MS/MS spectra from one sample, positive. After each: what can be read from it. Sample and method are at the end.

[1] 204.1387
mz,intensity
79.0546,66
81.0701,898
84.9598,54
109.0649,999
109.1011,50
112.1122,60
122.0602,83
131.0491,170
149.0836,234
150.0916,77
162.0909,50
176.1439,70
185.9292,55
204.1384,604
Ion formula C13H18NO+; adduct and structure open. Estimated probability 0.99. RT = 189 s.
Peak assignments: 79.0546: C6H7+; 81.0701: C6H9+; 109.0649: C7H9O+ loss of C6H9N; 109.1011: C8H13+ loss of C5H5NO; 112.1122: C7H14N+ loss of C6H4O; 122.0602: C7H8NO+ loss of C6H10; 131.0491: C9H7O+ loss of C4H11N; 149.0836: C9H11NO+•; 150.0916: C9H12NO+ loss of C4H6; 162.0909: C10H12NO+ loss of C3H6; 176.1439: C12H18N+ loss of CO; 204.1384: C13H18NO+ precursor

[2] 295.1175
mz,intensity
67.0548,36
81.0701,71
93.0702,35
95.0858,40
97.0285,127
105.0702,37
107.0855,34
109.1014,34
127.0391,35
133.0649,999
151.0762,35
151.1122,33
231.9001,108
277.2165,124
Ion formula C15H19O6+; adduct and structure open. Estimated probability 1.00. RT = 335 s.
Peak assignments: 81.0701: C6H9+; 95.0858: C7H11+; 97.0285: C5H5O2+; 133.0649: C9H9O+

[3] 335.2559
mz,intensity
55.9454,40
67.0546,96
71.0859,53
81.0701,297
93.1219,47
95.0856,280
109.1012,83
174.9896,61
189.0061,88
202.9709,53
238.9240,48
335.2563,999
Ion formula C19H36NaO3+; adduct and structure open. This ion alone may not settle the call. Estimated probability 0.96. RT = 452 s.
Peak assignments: 67.0546: C5H7+; 71.0859: C5H11+; 81.0701: C6H9+; 95.0856: C7H11+; 109.1012: C8H13+; 335.2563: C19H36NaO3+ precursor

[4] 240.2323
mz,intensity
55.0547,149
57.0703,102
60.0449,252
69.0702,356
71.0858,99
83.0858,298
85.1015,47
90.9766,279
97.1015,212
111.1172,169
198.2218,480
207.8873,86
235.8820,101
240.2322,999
Ion formula C15H30NO+; adduct and structure open. Estimated probability 1.00. RT = 709 s.
Peak assignments: 55.0547: C4H7+; 57.0703: C4H9+; 60.0449: C2H6NO+; 69.0702: C5H9+; 71.0858: C5H11+; 83.0858: C6H11+; 85.1015: C6H13+; 97.1015: C7H13+; 111.1172: C8H15+; 198.2218: C13H28N+ loss of C2H2O; 240.2322: C15H30NO+ precursor

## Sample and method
Species: Mus musculus
Mass spectrometer: Q Exactive
Sex: female
Material: uterus
Method: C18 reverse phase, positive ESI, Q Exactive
Extract: methanol-water (1:1)
Project: ABX 3D Mouse Plates 17-21
Keywords: Antibiotics, mouse models
